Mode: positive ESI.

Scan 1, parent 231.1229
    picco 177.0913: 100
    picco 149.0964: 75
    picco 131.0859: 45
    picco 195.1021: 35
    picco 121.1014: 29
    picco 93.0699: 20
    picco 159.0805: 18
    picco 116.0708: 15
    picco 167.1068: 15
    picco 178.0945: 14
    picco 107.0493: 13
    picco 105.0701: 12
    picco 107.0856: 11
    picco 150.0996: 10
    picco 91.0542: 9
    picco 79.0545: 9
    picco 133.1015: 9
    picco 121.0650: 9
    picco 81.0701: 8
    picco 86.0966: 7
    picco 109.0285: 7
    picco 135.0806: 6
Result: Likely formula C11H18O5 ([M+H]+, ion C11H19O5+). RT 2.7 min.
Annotated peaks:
- 79.0545 = C6H7+
- 81.0701 = C6H9+
- 91.0542 = C7H7+
- 93.0699 = C7H9+
- 105.0701 = C8H9+
- 107.0493 = C7H7O+
- 107.0856 = C8H11+
- 109.0285 = C6H5O2+
- 121.0650 = C8H9O+
- 121.1014 = C9H13+
- 131.0859 = C10H11+
- 133.1015 = C10H13+ (CH6O5 lost)
- 135.0806 = C9H11O+ (C2H8O4 lost)
- 149.0964 = C10H13O+ (CH6O4 lost)
- 159.0805 = C11H11O+ (H8O4 lost)
- 167.1068 = C10H15O2+ (CH2O2 + H2O lost)
- 177.0913 = C11H13O2+ (3 H2O lost)
- 195.1021 = C11H15O3+ (2 H2O lost)

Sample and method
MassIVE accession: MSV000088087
